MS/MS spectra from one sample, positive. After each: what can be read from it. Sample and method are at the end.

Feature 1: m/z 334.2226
263.1642 (999, C16H23O3+ (loss of H9NO3)), 281.1746 (786, C16H25O4+ (loss of 2 H2O + NH3)), 111.0807 (511, C7H11O+), 245.1538 (504, C16H21O2+ (loss of H11NO4)), 151.1118 (336, C10H15O+ (loss of C6H17NO5)), 93.0704 (187, C7H9+), 175.1118 (169, C12H15O+ (loss of C4H17NO5)), 123.0806 (161, C8H11O+), 153.0907 (155, C9H13O2+ (loss of C7H19NO4)), 217.1591 (154, C15H21O+ (loss of CH11NO5)), 129.0912 (150, C7H13O2+), 169.0861 (150, C9H13O3+ (loss of C7H19NO3)), 179.1067 (141, C11H15O2+ (loss of C5H17NO4)), 113.0602 (140, C6H9O2+)
What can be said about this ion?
C16H32NO6+; most likely C16H28O6 as [M+NH4]+. No structure assigned. RT = 3.0 min

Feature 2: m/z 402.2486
331.1898 (999, C20H27O4+ (loss of H9NO3)), 349.2005 (929, C20H29O5+ (loss of 2 H2O + NH3)), 313.1794 (698, C20H25O3+ (loss of H11NO4)), 109.0652 (584, C7H9O+), 97.0653 (517, C6H9O+), 161.0963 (477, C11H13O+), 149.0962 (441, C10H13O+), 135.0802 (416, C9H11O+), 177.0909 (403, C11H13O2+), 195.1014 (398, C11H15O3+), 79.0548 (362, C6H7+), 131.0858 (342, C10H11+), 119.0857 (327, C9H11+), 137.0597 (318, C8H9O2+)
What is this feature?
C20H36NO7+; most likely C20H32O7 as [M+NH4]+. No structure assigned. RT = 3.3 min

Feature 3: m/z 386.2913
301.2165 (999, C20H29O2+ (loss of CH11NO3)), 99.0445 (949, C5H7O2+), 131.0704 (624, C6H11O3+), 189.1637 (597, C14H21+ (loss of C7H19NO5)), 203.1792 (519, C15H23+ (loss of C6H17NO5)), 333.2422 (478, C21H33O3+ (loss of 2 H2O + NH3)), 283.2054 (441, C20H27O+ (loss of CH13NO4)), 91.0546 (427, C7H7+), 119.0857 (425, C9H11+), 133.1014 (420, C10H13+), 129.0546 (325, C6H9O3+), 265.1956 (320), 101.0601 (310, C5H9O2+), 139.0752 (305, C8H11O2+)
Which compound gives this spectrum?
C21H40NO5+; most likely C21H36O5 as [M+NH4]+. No structure assigned. RT = 5.6 min

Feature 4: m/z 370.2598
149.0962 (999, C10H13O+), 177.0910 (996, C11H13O2+ (loss of C9H23NO3)), 131.0856 (671, C10H11+), 195.1016 (600, C11H15O3+ (loss of C9H21NO2)), 107.0860 (581, C8H11+), 93.0704 (553, C7H9+), 117.0702 (533, C9H9+), 105.0702 (526, C8H9+), 81.0705 (498, C6H9+), 95.0860 (494, C7H11+), 317.2107 (467, C20H29O3+ (loss of 2 H2O + NH3)), 81.0341 (459, C5H5O+), 135.0804 (416, C9H11O+), 151.0753 (370, C9H11O2+)
Annotation?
C20H36NO5+; most likely C20H32O5 as [M+NH4]+. No structure assigned. RT = 5.4 min

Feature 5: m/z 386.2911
161.0961 (999, C11H13O+), 301.2161 (512, C20H29O2+ (loss of CH11NO3)), 117.0701 (223, C9H9+), 179.1067 (185, C11H15O2+), 333.2423 (170, C21H33O3+ (loss of 2 H2O + NH3)), 283.2057 (167, C20H27O+ (loss of CH13NO4)), 133.1013 (162, C10H13+), 211.1327 (153, C12H19O3+ (loss of C9H21NO2)), 139.0754 (151, C8H11O2+), 91.0547 (136, C7H7+), 319.2264 (127, C20H31O3+ (loss of CH9NO2)), 119.0857 (124, C9H11+), 93.0704 (102, C7H9+), 81.0705 (99, C6H9+)
What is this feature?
C21H40NO5+; most likely C21H36O5 as [M+NH4]+. No structure assigned. RT = 5.4 min

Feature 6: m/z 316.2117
105.0703 (999, C8H9+), 151.0754 (896, C9H11O2+ (loss of C7H19NO3)), 123.0806 (800, C8H11O+ (loss of C8H19NO4)), 169.0860 (795, C9H13O3+ (loss of C7H17NO2)), 95.0860 (394, C7H11+), 107.0495 (316, C7H7O+), 79.0548 (200, C6H7+), 143.0704 (165, C7H11O3+ (loss of C9H19NO2)), 263.1642 (163, C16H23O3+ (loss of 2 H2O + NH3)), 93.0704 (160, C7H9+), 81.0705 (147, C6H9+), 133.0650 (133, C9H9O+ (loss of C7H21NO4)), 91.0547 (128, C7H7+), 95.0496 (128, C6H7O+)
Which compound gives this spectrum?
C16H30NO5+; most likely C16H26O5 as [M+NH4]+. No structure assigned. RT = 4.1 min

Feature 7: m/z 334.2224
111.0808 (999, C7H11O+), 263.1641 (943, C16H23O3+ (loss of H9NO3)), 281.1747 (720, C16H25O4+ (loss of 2 H2O + NH3)), 129.0912 (706, C7H13O2+), 151.1118 (544, C10H15O+ (loss of C6H17NO5)), 245.1536 (406, C16H21O2+ (loss of H11NO4)), 153.0911 (361, C9H13O2+ (loss of C7H19NO4)), 93.0704 (297, C7H9+), 85.0654 (210, C5H9O+), 141.0911 (189, C8H13O2+ (loss of C8H19NO4)), 175.1119 (173, C12H15O+ (loss of C4H17NO5)), 135.0806 (172, C9H11O+ (loss of C7H21NO5)), 183.1019 (172, C10H15O3+ (loss of C6H17NO3)), 209.1171 (168)
Which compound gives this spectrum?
C16H32NO6+; most likely C16H28O6 as [M+NH4]+. No structure assigned. RT = 2.8 min

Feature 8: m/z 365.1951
365.1949 (999, C20H29O6+ (precursor)), 109.0652 (380, C7H9O+), 347.1848 (375, C20H27O5+ (loss of H2O)), 329.1741 (288, C20H25O4+ (loss of 2 H2O)), 161.0961 (170, C11H13O+), 147.0804 (167, C10H11O+), 311.1653 (160, C20H23O3+ (loss of 3 H2O)), 121.0650 (156, C8H9O+), 167.0703 (127, C9H11O3+ (loss of C11H18O3)), 137.0460 (124), 81.0706 (111, C6H9+), 123.0808 (111, C8H11O+), 107.0494 (104, C7H7O+), 149.0962 (93, C10H13O+)
Which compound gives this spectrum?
C20H29O6+; most likely C20H28O6 as [M+H]+. No structure assigned. RT = 3.1 min

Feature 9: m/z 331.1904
331.1898 (999, C20H27O4+ (precursor)), 313.1793 (547, C20H25O3+ (loss of H2O)), 130.1591 (393), 295.1683 (241, C20H23O2+ (loss of 2 H2O)), 163.0739 (220), 121.0651 (206, C8H9O+), 81.0704 (183, C6H9+), 97.0650 (165, C6H9O+), 123.0805 (141, C8H11O+), 149.0961 (141, C10H13O+ (loss of C10H14O3)), 109.0650 (138, C7H9O+), 149.0594 (137, C9H9O2+ (loss of C11H18O2)), 161.0962 (137, C11H13O+ (loss of C9H14O3)), 177.0897 (137)
What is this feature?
Ion formula C20H27O4+; adduct and structure open. RT = 3.4 min

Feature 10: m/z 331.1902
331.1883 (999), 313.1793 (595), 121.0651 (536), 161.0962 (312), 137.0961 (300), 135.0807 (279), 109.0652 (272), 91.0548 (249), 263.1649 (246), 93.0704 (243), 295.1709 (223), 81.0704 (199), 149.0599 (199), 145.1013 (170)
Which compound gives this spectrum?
Unassigned. RT = 3.3 min

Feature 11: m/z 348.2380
263.1640 (999, C16H23O3+ (loss of CH11NO3)), 281.1746 (470, C16H25O4+ (loss of CH9NO2)), 123.0807 (427, C8H11O+), 209.1169 (417), 97.0653 (409, C6H9O+), 245.1535 (354, C16H21O2+ (loss of CH13NO4)), 295.1901 (350, C17H27O4+ (loss of 2 H2O + NH3)), 95.0860 (276, C7H11+), 191.1066 (238, C12H15O2+ (loss of C5H19NO4)), 93.0704 (236, C7H9+), 81.0705 (185, C6H9+), 135.0806 (172, C9H11O+), 105.0702 (169, C8H9+), 163.1116 (162, C11H15O+ (loss of C6H19NO5))
Best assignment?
C17H34NO6+; most likely C17H30O6 as [M+NH4]+. No structure assigned. RT = 3.4 min

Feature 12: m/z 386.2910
161.0960 (999, C11H13O+), 301.2161 (526, C20H29O2+ (loss of CH11NO3)), 117.0701 (260, C9H9+), 133.1013 (230, C10H13+), 179.1066 (217, C11H15O2+), 155.1430 (193, C10H19O+), 91.0547 (162, C7H7+), 333.2422 (159, C21H33O3+ (loss of 2 H2O + NH3)), 283.2056 (155, C20H27O+ (loss of CH13NO4)), 119.0857 (137, C9H11+), 319.2266 (124, C20H31O3+ (loss of CH9NO2)), 211.1326 (123, C12H19O3+ (loss of C9H21NO2)), 81.0704 (97, C6H9+), 139.0753 (85, C8H11O2+)
Which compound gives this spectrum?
C21H40NO5+; most likely C21H36O5 as [M+NH4]+. No structure assigned. RT = 5.3 min

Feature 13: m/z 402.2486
349.2008 (999, C20H29O5+ (loss of 2 H2O + NH3)), 331.1899 (967, C20H27O4+ (loss of H9NO3)), 313.1801 (744, C20H25O3+ (loss of H11NO4)), 137.0598 (510, C8H9O2+), 155.0704 (468, C8H11O3+), 79.0549 (375, C6H7+), 109.0652 (360, C7H9O+), 135.0805 (352, C9H11O+), 149.0961 (351, C10H13O+), 161.0961 (340, C11H13O+), 81.0707 (323, C6H9+), 167.0703 (322, C9H11O3+), 121.0648 (319, C8H9O+), 97.0653 (317, C6H9O+)
What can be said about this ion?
C20H36NO7+; most likely C20H32O7 as [M+NH4]+. No structure assigned. RT = 3.4 min

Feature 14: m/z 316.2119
245.1536 (999, C16H21O2+ (loss of H9NO3)), 263.1642 (979, C16H23O3+ (loss of 2 H2O + NH3)), 153.0910 (719, C9H13O2+ (loss of C7H17NO3)), 227.1429 (348, C16H19O+ (loss of H11NO4)), 199.1481 (287, C15H19+ (loss of CH11NO5)), 121.1014 (278, C9H13+ (loss of C7H17NO5)), 113.0600 (270, C6H9O2+), 119.0858 (267, C9H11+ (loss of C7H19NO5)), 161.0960 (239, C11H13O+ (loss of C5H17NO4)), 171.1018 (239, C9H15O3+ (loss of C7H15NO2)), 131.0856 (230, C10H11+ (loss of C6H19NO5)), 281.1743 (228, C16H25O4+ (loss of H2O + NH3)), 193.1222 (227), 81.0705 (225, C6H9+)
Annotation?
C16H30NO5+; most likely C16H26O5 as [M+NH4]+. No structure assigned. RT = 3.4 min

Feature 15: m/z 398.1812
398.1808 (999, C19H28NO8+ (precursor)), 236.1280 (772, C13H18NO3+ (loss of C6H10O5)), 218.1176 (240, C13H16NO2+ (loss of C6H12O6)), 220.1331 (173, C13H18NO2+ (loss of C6H10O6)), 121.0650 (109, C8H9O+)
What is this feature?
Ion formula C19H28NO8+; adduct and structure open. RT = 1.9 min

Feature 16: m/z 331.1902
331.1898 (999, C20H27O4+ (precursor)), 313.1797 (776, C20H25O3+ (loss of H2O)), 295.1685 (313, C20H23O2+ (loss of 2 H2O)), 267.1744 (242, C19H23O+ (loss of CH2O2 + H2O)), 285.1845 (235, C19H25O2+ (loss of CH2O2)), 121.0651 (221, C8H9O+), 107.0857 (201, C8H11+), 161.0961 (182, C11H13O+ (loss of C9H14O3)), 131.0856 (158, C10H11+), 149.0963 (154, C10H13O+ (loss of C10H14O3)), 109.0651 (143, C7H9O+), 105.0704 (142, C8H9+), 149.0597 (117, C9H9O2+ (loss of C11H18O2)), 119.0855 (115, C9H11+)
Annotation?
Ion formula C20H27O4+; adduct and structure open. RT = 3.8 min

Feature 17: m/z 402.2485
331.1901 (999, C20H27O4+ (loss of H9NO3)), 349.2007 (806, C20H29O5+ (loss of 2 H2O + NH3)), 313.1800 (659, C20H25O3+ (loss of H11NO4)), 97.0653 (398, C6H9O+), 109.0651 (319, C7H9O+), 135.0806 (294, C9H11O+), 79.0548 (276, C6H7+), 295.1692 (265), 149.0961 (263, C10H13O+), 147.0803 (252, C10H11O+), 161.0961 (248, C11H13O+), 81.0705 (222, C6H9+), 177.0906 (219, C11H13O2+), 107.0858 (218, C8H11+)
What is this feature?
C20H36NO7+; most likely C20H32O7 as [M+NH4]+. No structure assigned. RT = 3.2 min

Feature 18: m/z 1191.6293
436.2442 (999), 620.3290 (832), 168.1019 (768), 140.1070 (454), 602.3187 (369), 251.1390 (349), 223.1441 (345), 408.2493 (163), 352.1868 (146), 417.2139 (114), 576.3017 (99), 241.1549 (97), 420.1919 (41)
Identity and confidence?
No annotation. RT = 5.0 min

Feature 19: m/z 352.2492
91.0547 (999, C7H7+), 131.0856 (930, C10H11+), 119.0857 (912, C9H11+), 117.0701 (904, C9H9+), 143.0855 (777, C11H11+), 105.0702 (741, C8H9+), 133.1013 (670, C10H13+), 145.1012 (654, C11H13+), 93.0704 (642, C7H9+), 129.0700 (634, C10H9+), 157.1010 (562, C12H13+ (loss of C8H21NO4)), 79.0548 (559, C6H7+), 189.1274 (547, C13H17O+ (loss of C7H17NO3)), 81.0705 (546, C6H9+)
Annotation?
C20H34NO4+; most likely C20H30O4 as [M+NH4]+. No structure assigned. RT = 5.5 min

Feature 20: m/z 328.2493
275.2004 (999, C18H27O2+ (loss of 2 H2O + NH3)), 181.1222 (726, C11H17O2+ (loss of C7H17NO2)), 135.1168 (498, C10H15+ (loss of C8H19NO4)), 81.0705 (492, C6H9+), 133.1012 (456, C10H13+ (loss of C8H21NO4)), 195.1379 (446, C12H19O2+ (loss of C6H15NO2)), 95.0860 (331, C7H11+), 93.0703 (306, C7H9+), 119.0857 (302, C9H11+), 149.1324 (301, C11H17+ (loss of C7H17NO4)), 159.1168 (282, C12H15+ (loss of C6H19NO4)), 121.1013 (267, C9H13+), 147.1168 (250, C11H15+ (loss of C7H19NO4)), 293.2110 (243, C18H29O3+ (loss of H2O + NH3))
What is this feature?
C18H34NO4+; most likely C18H30O4 as [M+NH4]+. No structure assigned. RT = 5.4 min

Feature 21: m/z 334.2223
263.1640 (999, C16H23O3+ (loss of H9NO3)), 281.1746 (585, C16H25O4+ (loss of 2 H2O + NH3)), 245.1534 (370, C16H21O2+ (loss of H11NO4)), 299.1851 (280, C16H27O5+ (loss of H2O + NH3)), 123.0806 (276, C8H11O+), 95.0860 (223, C7H11+), 151.1117 (206, C10H15O+ (loss of C6H17NO5)), 141.0909 (174, C8H13O2+ (loss of C8H19NO4)), 179.1066 (166, C11H15O2+ (loss of C5H17NO4)), 217.1587 (139, C15H21O+ (loss of CH11NO5)), 191.1065 (135), 133.1012 (125, C10H13+), 209.1170 (116), 199.1482 (111, C15H19+ (loss of CH13NO6))
What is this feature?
C16H32NO6+; most likely C16H28O6 as [M+NH4]+. No structure assigned. RT = 2.9 min

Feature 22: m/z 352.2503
91.0547 (999, C7H7+), 131.0857 (920, C10H11+), 117.0701 (877, C9H9+), 119.0858 (876, C9H11+), 165.0911 (707, C10H13O2+ (loss of C10H21NO2)), 93.0704 (706, C7H9+), 133.1013 (702, C10H13+), 157.1012 (653, C12H13+ (loss of C8H21NO4)), 105.0703 (644, C8H9+), 161.0961 (616, C11H13O+ (loss of C9H21NO3)), 79.0549 (604, C6H7+), 147.0804 (601, C10H11O+), 129.0701 (533, C10H9+), 145.1012 (523, C11H13+)
Best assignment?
C20H34NO4+; most likely C20H30O4 as [M+NH4]+. No structure assigned. RT = 5.5 min

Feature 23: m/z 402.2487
331.1905 (999, C20H27O4+ (loss of H9NO3)), 349.2006 (655, C20H29O5+ (loss of 2 H2O + NH3)), 313.1793 (629, C20H25O3+ (loss of H11NO4)), 109.0652 (454, C7H9O+), 161.0963 (360, C11H13O+), 135.0805 (259, C9H11O+), 149.0961 (239, C10H13O+), 295.1682 (233), 147.0808 (221, C10H11O+), 133.1011 (216, C10H13+), 139.0752 (191, C8H11O2+), 107.0863 (191, C8H11+), 177.0914 (191, C11H13O2+), 131.0862 (185, C10H11+)
Which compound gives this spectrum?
C20H36NO7+; most likely C20H32O7 as [M+NH4]+. No structure assigned. RT = 3.0 min

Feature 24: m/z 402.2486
331.1903 (999, C20H27O4+ (loss of H9NO3)), 137.0599 (949, C8H9O2+), 349.2006 (779, C20H29O5+ (loss of 2 H2O + NH3)), 313.1789 (676, C20H25O3+ (loss of H11NO4)), 155.0703 (662, C8H11O3+), 109.0652 (482, C7H9O+), 79.0547 (423, C6H7+), 149.0963 (355, C10H13O+), 117.0701 (340, C9H9+), 81.0705 (331, C6H9+), 95.0495 (326, C6H7O+), 167.0702 (318, C9H11O3+), 111.0444 (305, C6H7O2+), 131.0858 (296, C10H11+)
Identity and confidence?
C20H36NO7+; most likely C20H32O7 as [M+NH4]+. No structure assigned. RT = 3.5 min

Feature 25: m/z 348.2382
263.1640 (999, C16H23O3+ (loss of CH11NO3)), 240.1279 (750), 151.1118 (674, C10H15O+ (loss of C7H19NO5)), 163.0728 (644), 281.1747 (513, C16H25O4+ (loss of CH9NO2)), 164.0773 (471), 245.1534 (451, C16H21O2+ (loss of CH13NO4)), 295.1907 (400, C17H27O4+ (loss of 2 H2O + NH3)), 123.0806 (378, C8H11O+), 239.1249 (355), 209.1165 (309), 95.0860 (281, C7H11+), 143.1066 (249, C8H15O2+), 111.0809 (244, C7H11O+)
Which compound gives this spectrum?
C17H34NO6+; most likely C17H30O6 as [M+NH4]+. No structure assigned. RT = 3.3 min

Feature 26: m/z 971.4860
420.1918 (999), 150.0914 (942, C9H12NO+), 243.1127 (857, C14H15N2O2+), 215.1179 (623, C13H15N2O+), 971.4877 (501, C50H67N8O12+ (precursor)), 120.0809 (497, C8H10N+), 168.1019 (434, C9H14NO2+), 140.1069 (319, C8H14NO+), 435.2240 (316), 417.2138 (303), 269.1489 (269, C13H21N2O4+), 187.1230 (200, C12H15N2+), 91.9504 (108), 223.1444 (99, C12H19N2O2+)
What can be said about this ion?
C50H67N8O12+; most likely C50H66N8O12 as [M+H]+. No structure assigned. Likely class: Peptidomimetics. RT = 4.6 min

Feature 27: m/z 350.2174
137.0597 (999, C8H9O2+), 169.0859 (648, C9H13O3+ (loss of C7H19NO4)), 261.1486 (416, C16H21O3+ (loss of H11NO4)), 297.1689 (394, C16H25O5+ (loss of 2 H2O + NH3)), 279.1589 (361, C16H23O4+ (loss of H9NO3)), 205.0863 (342), 123.0807 (286, C8H11O+), 223.0960 (240), 129.0546 (222, C6H9O3+), 243.1388 (219), 187.0966 (209, C9H15O4+ (loss of C7H17NO3)), 255.1229 (181, C13H19O5+ (loss of C3H13NO2)), 332.2068 (178, C16H30NO6+ (loss of H2O)), 149.0961 (177, C10H13O+)
What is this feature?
C16H32NO7+; most likely C16H28O7 as [M+NH4]+. No structure assigned. RT = 2.5 min

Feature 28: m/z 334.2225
151.1118 (999, C10H15O+ (loss of C6H17NO5)), 263.1641 (944, C16H23O3+ (loss of H9NO3)), 281.1747 (590, C16H25O4+ (loss of 2 H2O + NH3)), 245.1535 (399, C16H21O2+ (loss of H11NO4)), 123.0807 (277, C8H11O+), 163.1115 (229, C11H15O+ (loss of C5H17NO5)), 141.0912 (227, C8H13O2+ (loss of C8H19NO4)), 111.0443 (217, C6H7O2+), 191.1067 (209), 131.0856 (203, C10H11+), 217.1588 (176, C15H21O+ (loss of CH11NO5)), 299.1849 (172, C16H27O5+ (loss of H2O + NH3)), 133.1010 (169, C10H13+), 175.1117 (166, C12H15O+ (loss of C4H17NO5))
Identity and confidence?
C16H32NO6+; most likely C16H28O6 as [M+NH4]+. No structure assigned. RT = 2.7 min

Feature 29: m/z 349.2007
349.2006 (999, C20H29O5+ (precursor)), 331.1899 (811, C20H27O4+ (loss of H2O)), 313.1796 (718, C20H25O3+ (loss of 2 H2O)), 109.0651 (376, C7H9O+), 121.0649 (335, C8H9O+), 295.1694 (308, C20H23O2+ (loss of 3 H2O)), 81.0706 (280, C6H9+), 161.0960 (224, C11H13O+ (loss of C9H16O4)), 119.0856 (222, C9H11+), 285.1842 (222, C19H25O2+ (loss of CH2O2 + H2O)), 79.0547 (204, C6H7+), 267.1738 (198, C19H23O+ (loss of CH6O4)), 93.0704 (196, C7H9+), 131.0854 (195, C10H11+)
Best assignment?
Ion formula C20H29O5+; adduct and structure open. RT = 3.8 min

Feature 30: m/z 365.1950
365.1947 (999, C20H29O6+ (precursor)), 93.0703 (386, C7H9+), 347.1849 (271, C20H27O5+ (loss of H2O)), 329.1751 (171, C20H25O4+ (loss of 2 H2O)), 311.1644 (130, C20H23O3+ (loss of 3 H2O)), 111.0807 (114, C7H11O+), 95.0860 (112, C7H11+), 191.1066 (104, C12H15O2+ (loss of C8H14O4)), 263.1272 (92, C15H19O4+ (loss of C5H10O2)), 121.0649 (92, C8H9O+), 109.0652 (90, C7H9O+), 135.0805 (82, C9H11O+), 81.0704 (73, C6H9+), 189.0910 (68, C12H13O2+ (loss of C8H16O4))
What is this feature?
C20H29O6+; most likely C20H28O6 as [M+H]+. No structure assigned. RT = 3.8 min

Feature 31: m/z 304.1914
167.0856 (999, C13H11+ (loss of C5H15NO3)), 209.1325 (737, C16H17+ (loss of C2H9NO3)), 181.1012 (699), 213.0911 (680), 129.0701 (511, C10H9+ (loss of C8H17NO3)), 117.0702 (500, C9H9+ (loss of C9H17NO3)), 143.0855 (428, C11H11+ (loss of C7H15NO3)), 155.0856 (417, C12H11+ (loss of C6H15NO3)), 91.0547 (400, C7H7+), 185.0964 (385, C13H13O+ (loss of C5H13NO2)), 141.0699 (384, C11H9+ (loss of C7H17NO3)), 171.0806 (351, C12H11O+ (loss of C6H15NO2)), 131.0857 (279, C10H11+ (loss of C8H15NO3)), 105.0702 (210, C8H9+ (loss of C10H17NO3))
What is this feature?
C18H26NO3+; most likely C18H22O3 as [M+NH4]+. No structure assigned. RT = 5.4 min

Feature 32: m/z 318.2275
153.0910 (999, C9H13O2+ (loss of C7H19NO3)), 247.1692 (957, C16H23O2+ (loss of H9NO3)), 265.1797 (601, C16H25O3+ (loss of 2 H2O + NH3)), 121.1013 (439, C9H13+ (loss of C7H19NO5)), 171.1016 (409, C9H15O3+ (loss of C7H17NO2)), 193.1223 (377), 229.1587 (349, C16H21O+ (loss of H11NO4)), 149.0961 (267, C10H13O+ (loss of C6H19NO4)), 123.0806 (205, C8H11O+ (loss of C8H21NO4)), 135.0804 (205, C9H11O+ (loss of C7H21NO4)), 175.1117 (185), 107.0858 (172, C8H11+), 125.0962 (165, C8H13O+ (loss of C8H19NO4)), 151.0753 (158, C9H11O2+ (loss of C7H21NO3))
What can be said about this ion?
C16H32NO5+; most likely C16H28O5 as [M+NH4]+. No structure assigned. RT = 3.6 min

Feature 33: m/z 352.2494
93.0703 (999, C7H9+), 91.0547 (971, C7H7+), 165.0910 (864, C10H13O2+ (loss of C10H21NO2)), 117.0701 (861, C9H9+), 131.0856 (860, C10H11+), 79.0548 (800, C6H7+), 121.1014 (793, C9H13+), 119.0857 (789, C9H11+), 133.1012 (669, C10H13+), 105.0702 (635, C8H9+), 147.0804 (628, C10H11O+), 161.0960 (591, C11H13O+ (loss of C9H21NO3)), 149.0961 (574, C10H13O+), 107.0859 (550, C8H11+)
Identity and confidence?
C20H34NO4+; most likely C20H30O4 as [M+NH4]+. No structure assigned. RT = 5.6 min

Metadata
Organism: Rivularia
Instrument: Q Exactive
This injection: method: metabolomics LC-MS/MS, positive mode, Q Exactive
Study: Native Metabolomics Protease Inhibitor Screening of Cyanobacteria Extracts
MassIVE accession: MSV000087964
